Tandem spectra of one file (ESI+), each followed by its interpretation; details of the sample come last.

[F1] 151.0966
- Other peaks: 69.034 [C4H5O+ loss of C2H10O3]; 100.024; 121.065; 89.060 [C4H9O2+ loss of C2H6O2]; 61.029 [C2H5O2+ loss of C4H10O2]
- Main peaks: 57.034 [C3H5O+ loss of C3H10O3]; 75.044 [C3H7O2+ loss of C3H8O2]; 59.050 [C3H7O+ loss of C3H8O3]; 133.032; 128.019; 87.044 [C4H7O2+ loss of C2H8O2]
Interpretation: Ion formula C6H15O4+; adduct and structure open. Elutes at 0.4 min.

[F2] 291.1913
- Other peaks: 84.081 [C5H10N+]; 159.149 [C8H19N2O+ loss of C5H8O4]; 159.028
- Main peaks: 237.160 [C13H21N2O2+ loss of 3 H2O]; 164.107 [C10H14NO+ loss of C3H13NO4]; 238.163; 86.096 [C5H12N+]; 291.191 [C13H27N2O5+ (precursor)]; 142.123 [C8H16NO+ loss of C5H11NO4]
Interpretation: Best ion formula, uncertain: C13H27N2O5+. Elutes at 0.4 min.
Structure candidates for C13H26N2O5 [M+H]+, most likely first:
CCC(=O)NCCCCCNCC(=O)C(O)C(O)CO (in silico), p=13%
something else, p=87%

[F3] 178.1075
- Other peaks: 172.952; 145.050
- Main peaks: 143.070 [C7H11O3+ loss of H2O + NH3]; 97.065 [C6H9O+ loss of CH7NO3]; 113.060 [C6H9O2+ loss of CH7NO2]; 125.060 [C7H9O2+ loss of 2 H2O + NH3]; 69.070 [C5H9+ loss of C2H7NO4]; 131.071 [C6H11O3+ loss of CH5NO]; 85.065 [C5H9O+ loss of C2H7NO3]; 85.028 [C4H5O2+ loss of C3H11NO2]; 127.039; 161.081 [C7H13O4+ loss of NH3]; 162.091; 115.075 [C6H11O2+ loss of CH5NO2]
Interpretation: Ion formula C7H16NO4+; adduct and structure open. Elutes at 0.4 min.

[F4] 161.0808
- Other peaks: 142.086; 113.964; 98.068; 101.060 [C5H9O2+ loss of C2H4O2]; 73.065 [C4H9O+ loss of C3H4O3]; 79.054 [C6H7+ loss of CH6O4]
- Main peaks: 97.065 [C6H9O+ loss of CH2O2 + H2O]; 69.070 [C5H9+ loss of C2H4O4]; 85.065 [C5H9O+ loss of C2H4O3]; 125.060 [C7H9O2+ loss of 2 H2O]; 113.060 [C6H9O2+ loss of CH4O2]; 143.070 [C7H11O3+ loss of H2O]; 115.076 [C6H11O2+ loss of CH2O2]; 100.076
Interpretation: Ion C7H13O4+, likely [M+H]+ of C7H12O4; structure open. Elutes at 0.4 min.

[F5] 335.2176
- Other peaks: 173.129 [C8H17N2O2+ loss of C7H14O4]
- Main peaks: 251.175 [C14H23N2O2+ loss of CH8O4]; 84.081 [C5H10N+]; 317.207 [C15H29N2O5+ loss of H2O]; 335.217 [C15H31N2O6+ (precursor)]; 86.097 [C5H12N+]; 281.186 [C15H25N2O3+ loss of 3 H2O]; 154.123 [C9H16NO+ loss of C6H15NO5]; 252.179; 164.107 [C10H14NO+ loss of C5H17NO5]; 281.149; 173.165 [C9H21N2O+ loss of C6H10O5]; 299.197 [C15H27N2O4+ loss of 2 H2O]; 128.071 [C6H10NO2+]
Interpretation: Ion C15H31N2O6+, likely [M+H]+ of C15H30N2O6; structure open. Elutes at 0.5 min.
Structure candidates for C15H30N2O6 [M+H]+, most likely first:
CCCC(=O)NCCCCCNCC(=O)C(O)C(O)C(O)CO (in silico), p=11%
something else, p=89%

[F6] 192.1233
- Other peaks: 140.079; 158.089; 161.079; 170.973
- Main peaks: 139.076 [C8H11O2+ loss of 2 H2O + NH3]; 157.086 [C8H13O3+ loss of H2O + NH3]; 97.065 [C6H9O+ loss of C2H9NO3]; 160.076; 129.055 [C6H9O3+ loss of C2H9NO]; 111.081 [C7H11O+ loss of CH7NO3]; 115.076 [C6H11O2+ loss of C2H7NO2]; 101.060 [C5H9O2+ loss of C3H9NO2]; 157.050; 175.097 [C8H15O4+ loss of NH3]
Interpretation: Ion C8H18NO4+, likely [M+NH4]+ of C8H14O4; structure open. Elutes at 0.5 min.

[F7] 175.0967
- Main peaks: 139.076 [C8H11O2+ loss of 2 H2O]; 115.075 [C6H11O2+ loss of C2H4O2]; 111.081 [C7H11O+ loss of CH2O2 + H2O]; 97.065 [C6H9O+ loss of C2H6O3]; 157.086 [C8H13O3+ loss of H2O]; 129.055 [C6H9O3+ loss of C2H6O]; 99.044 [C5H7O2+ loss of C3H8O2]; 111.044 [C6H7O2+ loss of C2H8O2]; 69.070 [C5H9+ loss of C3H6O4]; 101.060 [C5H9O2+ loss of C3H6O2]; 128.951; 129.091 [C7H13O2+ loss of CH2O2]; 83.086 [C6H11+ loss of C2H4O4]; 127.076 [C7H11O2+ loss of CH4O2]
Interpretation: Ion C8H15O4+, likely [M+H]+ of C8H14O4; structure open. Elutes at 0.5 min.

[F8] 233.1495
- Other peaks: 199.097; 211.941; 56.050 [C3H6N+ loss of C7H15NO4]; 155.070 [C8H11O3+ loss of C2H10N2O]; 113.964; 215.139 [C10H19N2O3+ loss of H2O]; 181.086; 99.044 [C5H7O2+ loss of C5H14N2O2]
- Main peaks: 74.060 [C3H8NO+ loss of C7H13NO3]; 132.102 [C6H14NO2+ loss of C4H7NO2]; 187.144 [C9H19N2O2+ loss of CH2O2]; 86.096 [C5H12N+ loss of C5H9NO4]; 233.150 [C10H21N2O4+ (precursor)]; 193.930
Interpretation: Ion C10H21N2O4+, likely [M+H]+ of C10H20N2O4; structure open. Class: Carboxylic acids and derivatives. Elutes at 0.5 min.
Structure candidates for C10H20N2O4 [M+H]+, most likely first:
Thr-Ile, CCC(C)C(NC(=O)C(N)C(C)O)C(=O)O, p=7%
Threonylleucine, CC(C)CC(NC(=O)C(N)C(C)O)C(=O)O, p=6%
something else, p=87%

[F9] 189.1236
- Other peaks: 130.050 [C5H8NO3+ loss of C3H9N]; 155.070; 126.092 [C7H12NO+ loss of CH5NO2]; 144.121; 144.102 [C7H14NO2+ loss of CH3NO]; 87.100
- Main peaks: 86.096 [C5H12N+ loss of C3H5NO3]; 143.118 [C7H15N2O+ loss of CH2O2]; 132.102 [C6H14NO2+ loss of C2H3NO]; 75.055; 87.044; 125.060 [C7H9O2+ loss of CH8N2O]; 115.039 [C5H7O3+ loss of C3H10N2]; 81.070 [C6H9+ loss of C2H8N2O3]
Interpretation: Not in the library, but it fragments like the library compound (CCC(=O)NC(CC(C)C)C(=O)O) offset by +0.9952 = +N -CH. Formula C8H16N2O3, [M+H]+. The formula is firmer than the structure. Elutes at 0.5 min.

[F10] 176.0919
- Other peaks: 160.069; 131.975
- Main peaks: 159.065 [C7H11O4+ loss of NH3]; 113.060 [C6H9O2+ loss of CH5NO2]; 141.055 [C7H9O3+ loss of H2O + NH3]; 128.951; 97.065 [C6H9O+ loss of CH5NO3]; 141.091; 123.044 [C7H7O2+ loss of 2 H2O + NH3]; 146.962; 125.003; 71.049 [C4H7O+ loss of C3H7NO3]; 135.946; 172.952
Interpretation: Ion C7H14NO4+, likely [M+NH4]+ of C7H10O4; structure open. Elutes at 0.6 min.

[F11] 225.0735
- Other peaks: 90.977; 184.970; 121.029 [C7H5O2+ loss of C2H9NaO3]; 70.065; 141.959; 84.044; 121.101; 101.060 [C5H9O2+ loss of C4H5NaO3]; 97.065 [C6H9O+ loss of C3H5NaO4]
- Main peaks: 165.055 [C9H9O3+ loss of H5NaO2]; 225.073 [C9H14NaO5+ (precursor)]; 166.058; 191.034; 180.066
Interpretation: Ion formula C9H14NaO5+; adduct and structure open. Another ion of the same compound would help confirm this. Elutes at 0.7 min.

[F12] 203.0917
- Main peaks: 109.065 [C7H9O+ loss of C2H6O4]; 127.076 [C7H11O2+ loss of C2H4O3]; 155.107; 97.065 [C6H9O+ loss of C3H6O4]; 113.096 [C7H13O+ loss of C2H2O4]; 121.065 [C8H9O+ loss of CH6O4]; 185.081 [C9H13O4+ loss of H2O]; 125.060 [C7H9O2+ loss of C2H6O3]; 139.076 [C8H11O2+ loss of CH2O2 + H2O]; 169.086; 167.070 [C9H11O3+ loss of 2 H2O]; 95.086 [C7H11+ loss of C2H4O5]; 149.060 [C9H9O2+ loss of 3 H2O]; 125.096 [C8H13O+ loss of CH2O4]
Interpretation: Ion formula C9H15O5+; adduct and structure open. Elutes at 0.8 min.

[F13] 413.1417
- Other peaks: 189.053 [C9H10NaO3+]; 91.889; 97.944; 262.912; 383.340; 163.204; 67.002 [H3O4+]; 63.946; 94.905; 106.998 [C2H3O5+]
- Main peaks: 413.142 [C17H26NaO10+ (precursor)]; 251.089 [C11H16NaO5+ loss of C6H10O5]; 250.081 [C11H15NaO5+•]
Interpretation: Ion C17H26NaO10+, likely [M+Na]+ of C17H26O10; structure open. Elutes at 0.8 min.
Structure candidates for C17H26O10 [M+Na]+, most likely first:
COc1cc(CC(O)CO)cc(OC)c1OC1OC(CO)C(O)C(O)C1O, p=51%
something else, p=49%

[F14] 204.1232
- Other peaks: 170.089; 95.086; 97.065
- Main peaks: 141.091 [C8H13O2+ loss of CH5NO2]; 169.086 [C9H13O3+ loss of H2O + NH3]; 187.097 [C9H15O4+ loss of NH3]; 109.065; 81.070 [C6H9+ loss of C3H9NO4]; 127.076 [C7H11O2+ loss of C2H7NO2]; 99.080; 123.081; 151.075 [C9H11O2+ loss of 2 H2O + NH3]; 142.095
Interpretation: Level 3: related to the [M+NH4]+ ion of gamma-Octanolactone, CCCCC1CCC(=O)O1, with +CO2 (+43.9898 Da). Likely C9H14O4, observed as [M+NH4]+. Treat the relationship as a lead only. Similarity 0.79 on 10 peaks. Elutes at 0.9 min.

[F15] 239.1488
- Other peaks: 90.063
- Main peaks: 89.060 [C4H9O2+ loss of C6H14O4]; 133.086 [C6H13O3+ loss of C4H10O3]; 239.149 [C10H23O6+ (precursor)]
Interpretation: Ion formula C10H23O6+; adduct and structure open. Possibly formed in the source. Elutes at 0.9 min.

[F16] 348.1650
- Other peaks: 145.050 [C6H9O4+]
- Main peaks: 151.075 [C9H11O2+ loss of C6H15NO6]; 85.028 [C4H5O2+]; 152.079
Interpretation: Level 3: C15H22O8 | [M+NH4]+ | Homovanillyl alcohol 4-O-glucoside or isomer | C1(O)C(CO)OC(Oc2ccc(CCO)cc2OC)C(O)C1O. Class: Organooxygen compounds. Elutes at 1.0 min.

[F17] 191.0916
- Other peaks: 128.019; 138.063; 93.070 [C7H9+ loss of CH6O5]; 111.044 [C6H7O2+ loss of C2H8O3]; 167.977
- Main peaks: 137.060 [C8H9O2+ loss of 3 H2O]; 109.065 [C7H9O+ loss of CH6O4]; 155.070 [C8H11O3+ loss of 2 H2O]; 81.070 [C6H9+ loss of C2H6O5]; 127.075 [C7H11O2+ loss of CH2O2 + H2O]; 133.101; 173.081 [C8H13O4+ loss of H2O]
Interpretation: Ion C8H15O5+, likely [M+H]+ of C8H14O5; structure open. Elutes at 1.0 min.

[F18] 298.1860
- Main peaks: 253.128 [C10H21O7+ loss of C2H7N]; 89.060 [C4H9O2+]; 103.039 [C4H7O3+ loss of C8H21NO4]; 133.086 [C6H13O3+ loss of C6H15NO4]; 87.044 [C4H7O2+]; 207.123 [C9H19O5+ loss of C3H9NO2]; 281.135; 114.091; 131.071 [C6H11O3+ loss of C6H17NO4]; 121.086 [C5H13O3+ loss of C7H15NO4]; 235.118 [C10H19O6+ loss of C2H9NO]; 254.131; 86.096; 298.186 [C12H28NO7+ (precursor)]
Interpretation: Ion formula C12H28NO7+; adduct and structure open. Elutes at 1.0 min.

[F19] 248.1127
- Main peaks: 171.065 [C8H11O4+ loss of C2H7NO2]; 213.112; 153.091 [C9H13O2+ loss of CH5NO4]; 153.055 [C8H9O3+ loss of C2H9NO3]; 197.118; 111.044 [C6H7O2+ loss of C4H11NO4]; 124.087; 195.102; 125.060 [C7H9O2+ loss of C3H9NO4]; 231.086 [C10H15O6+ loss of NH3]; 81.070 [C6H9+ loss of C4H9NO6]; 135.044 [C8H7O2+ loss of C2H11NO4]; 111.080 [C7H11O+ loss of C3H7NO5]; 224.927
Interpretation: Ion C10H18NO6+, likely [M+NH4]+ of C10H14O6; structure open. Elutes at 2.0 min.

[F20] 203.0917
- Other peaks: 169.086; 83.086 [C6H11+ loss of C3H4O5]; 121.065 [C8H9O+ loss of CH6O4]; 121.101; 107.086 [C8H11+ loss of CH4O5]
- Main peaks: 139.076 [C8H11O2+ loss of CH2O2 + H2O]; 167.070 [C9H11O3+ loss of 2 H2O]; 111.081 [C7H11O+ loss of C2H4O4]; 93.070 [C7H9+ loss of C2H6O5]; 140.079
Interpretation: Ion C9H15O5+, likely [M+H]+ of C9H14O5; structure open. Elutes at 2.0 min.

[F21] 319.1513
- Other peaks: 231.077 [C12H11N2O3+ loss of C2H8N4]; 233.139 [C12H17N4O+ loss of C2H2N2O2]; 97.065 [C6H9O+]; 209.117; 267.122; 159.113 [C7H15N2O2+ loss of C7H4N4O]
- Main peaks: 277.129 [C13H17N4O3+ loss of CH2N2]; 319.151 [C14H19N6O3+ (precursor)]; 302.125 [C14H16N5O3+ loss of NH3]; 259.119 [C13H15N4O2+ loss of CH4N2O]; 303.129; 278.133; 252.024; 267.159
Interpretation: Best ion formula, uncertain: C14H19N6O3+. Elutes at 2.0 min.

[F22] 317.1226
- Main peaks: 194.058 [C10H10O4+•]; 209.081 [C11H13O4+ loss of C3H8O4]; 265.143; 197.081 [C10H13O4+ loss of C4H8O4]; 99.044 [C5H7O2+]; 263.091 [C14H15O5+ loss of 3 H2O]; 167.070 [C9H11O3+ loss of C5H10O5]; 185.081 [C9H13O4+ loss of C5H8O4]; 95.049 [C6H7O+]; 283.154; 182.057 [C9H10O4+•]; 183.102 [C10H15O3+ loss of C4H6O5]; 281.102 [C14H17O6+ loss of 2 H2O]; 109.065 [C7H9O+]
Interpretation: Ion C14H21O8+, likely [M+H]+ of C14H20O8; structure open. Elutes at 2.2 min.

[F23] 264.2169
- Main peaks: 183.138 [C11H19O2+ loss of C2H11NO2]; 201.149 [C11H21O3+ loss of C2H9NO]; 73.065 [C4H9O+ loss of C9H21NO3]; 93.070 [C7H9+ loss of C6H21NO4]; 97.065 [C6H9O+ loss of C7H21NO3]; 95.086 [C7H11+ loss of C6H19NO4]; 202.153; 71.050 [C4H7O+ loss of C9H23NO3]; 219.160 [C11H23O4+ loss of C2H7N]; 99.044 [C5H7O2+ loss of C8H23NO2]; 165.128 [C11H17O+ loss of C2H13NO3]; 122.072; 184.142; 99.081 [C6H11O+ loss of C7H19NO3]
Interpretation: Ion formula C13H30NO4+; adduct and structure open. Elutes at 2.3 min.

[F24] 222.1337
- Other peaks: 149.096; 159.969
- Main peaks: 159.102 [C8H15O3+ loss of CH5NO2]; 141.091 [C8H13O2+ loss of CH7NO3]; 95.086 [C7H11+ loss of C2H9NO5]; 99.044 [C5H7O2+ loss of C4H13NO3]; 204.139; 187.097 [C9H15O4+ loss of H2O + NH3]; 123.081 [C8H11O+ loss of CH9NO4]; 205.123; 165.091; 141.959; 163.112; 113.964
Interpretation: Ion C9H20NO5+, likely [M+NH4]+ of C9H16O5; structure open. Elutes at 2.4 min.

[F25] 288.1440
- Main peaks: 253.107 [C13H17O5+ loss of H2O + NH3]; 207.138; 125.060 [C7H9O2+ loss of C6H13NO4]; 209.117 [C12H17O3+ loss of CH5NO3]; 149.096 [C10H13O+ loss of C3H9NO5]; 99.044 [C5H7O2+ loss of C8H15NO4]; 235.096 [C13H15O4+ loss of 2 H2O + NH3]; 271.117 [C13H19O6+ loss of NH3]; 193.086 [C11H13O3+ loss of C2H9NO3]; 137.060 [C8H9O2+ loss of C5H13NO4]; 101.060 [C5H9O2+ loss of C8H13NO4]; 123.081 [C8H11O+ loss of C5H11NO5]; 254.111; 207.102 [C12H15O3+ loss of CH7NO3]
Interpretation: Ion formula C13H22NO6+; adduct and structure open. Elutes at 2.5 min.

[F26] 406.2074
- Other peaks: 168.074; 210.121; 107.049 [C7H7O+]; 211.133 [C12H19O3+ loss of C6H13NO6]; 155.070 [C8H11O3+]; 85.028 [C4H5O2+]; 86.097; 109.065 [C7H9O+]
- Main peaks: 167.070 [C9H11O3+]; 209.117 [C12H17O3+ loss of C6H15NO6]; 177.091 [C11H13O2+]; 227.128 [C12H19O4+ loss of C6H13NO5]
Interpretation: Ion C18H32NO9+, likely [M+NH4]+ of C18H28O9; structure open. Elutes at 2.5 min.

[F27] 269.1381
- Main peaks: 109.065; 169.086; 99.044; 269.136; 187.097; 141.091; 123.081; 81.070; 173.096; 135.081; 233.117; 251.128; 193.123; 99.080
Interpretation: Unassigned. Elutes at 2.6 min.

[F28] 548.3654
- Other peaks: 206.056; 91.889
- Main peaks: 89.060 [C4H9O2+]; 133.086 [C6H13O3+]; 87.044 [C4H7O2+]; 177.112 [C8H17O4+]
Interpretation: Ion C24H54NO12+, likely [M+NH4]+ of C24H50O12; structure open. Class: Organooxygen compounds. Elutes at 2.7 min.
Structure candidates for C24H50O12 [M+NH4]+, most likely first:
CCOCCOCCOCCOCCOCCOCCOCCOCCOCCOCCOCCO (in silico), p=13%
something else, p=87%

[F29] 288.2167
- Main peaks: 209.154 [C13H21O2+ loss of C2H9NO2]; 207.138 [C13H19O2+ loss of C2H11NO2]; 99.044 [C5H7O2+ loss of C10H23NO2]; 227.164 [C13H23O3+ loss of C2H7NO]; 84.081; 149.096 [C10H13O+ loss of C5H17NO3]; 97.065 [C6H9O+ loss of C9H21NO3]; 123.080 [C8H11O+ loss of C7H19NO3]; 127.076 [C7H11O2+ loss of C8H19NO2]; 127.112 [C8H15O+ loss of C7H15NO3]; 235.133; 225.149 [C13H21O3+ loss of C2H9NO]; 237.112; 151.112 [C10H15O+ loss of C5H15NO3]
Interpretation: Ion formula C15H30NO4+; adduct and structure open. Elutes at 2.7 min.

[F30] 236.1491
- Other peaks: 67.055 [C5H7+ loss of C5H15NO5]; 119.086 [C9H11+ loss of CH11NO5]; 109.065 [C7H9O+ loss of C3H13NO4]; 86.096; 107.086 [C8H11+ loss of C2H11NO5]; 93.070 [C7H9+ loss of C3H13NO5]; 126.128; 219.102
- Main peaks: 173.117 [C9H17O3+ loss of CH5NO2]; 155.107 [C9H15O2+ loss of CH7NO3]; 109.101 [C8H13+ loss of C2H9NO5]; 174.121; 201.112 [C10H17O4+ loss of H2O + NH3]; 156.110
Interpretation: Ion C10H22NO5+, likely [M+NH4]+ of C10H18O5; structure open. Elutes at 2.8 min.
Structure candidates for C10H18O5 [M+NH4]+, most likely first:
2-Hydroxydecanedioic acid, O=C(O)CCCCCCCC(O)C(=O)O, p=32%
something else, p=68%

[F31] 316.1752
- Main peaks: 99.044 [C5H7O2+]; 281.138 [C15H21O5+ loss of H2O + NH3]; 261.042; 281.174; 263.128 [C15H19O4+ loss of 2 H2O + NH3]; 270.206; 263.164; 221.117 [C13H17O3+ loss of C2H9NO3]; 165.091 [C10H13O2+ loss of C5H13NO4]; 101.060 [C5H9O2+]; 265.143; 183.102 [C10H15O3+ loss of C5H11NO3]; 109.065 [C7H9O+]; 181.086 [C10H13O3+ loss of C5H13NO3]
Interpretation: Ion C15H26NO6+, likely [M+NH4]+ of C15H22O6; structure open. Elutes at 2.9 min.

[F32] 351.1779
- Other peaks: 127.039 [C6H7O3+]; 123.080 [C8H11O+]; 81.070 [C6H9+]; 109.065 [C7H9O+]; 99.044 [C5H7O2+]; 93.070 [C7H9+]; 97.065 [C6H9O+]; 211.094 [C9H16NaO4+ loss of C8H12O2]; 109.101 [C8H13+]; 107.086 [C8H11+]; 133.101 [C10H13+]; 333.168 [C17H26NaO5+ loss of H2O]; 95.085 [C7H11+]
- Main peaks: 351.178 [C17H28NaO6+ (precursor)]
Interpretation: Ion C17H28NaO6+, likely [M+Na]+ of C17H28O6; structure open. Elutes at 2.9 min.

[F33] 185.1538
- Main peaks: 99.080 [C6H11O+ loss of C5H10O]; 84.960; 81.070 [C6H9+ loss of C5H12O2]; 107.086 [C8H11+ loss of C3H10O2]; 109.065; 95.086 [C7H11+ loss of C4H10O2]; 121.101 [C9H13+ loss of C2H8O2]; 109.101 [C8H13+ loss of C3H8O2]; 85.065 [C5H9O+ loss of C6H12O]; 125.096 [C8H13O+ loss of C3H8O]; 111.081 [C7H11O+ loss of C4H10O]; 71.049 [C4H7O+ loss of C7H14O]; 123.117 [C9H15+ loss of C2H6O2]; 149.133 [C11H17+ loss of 2 H2O]
Interpretation: Ion C11H21O2+, likely [M+H]+ of C11H20O2; structure open. Elutes at 3.1 min.

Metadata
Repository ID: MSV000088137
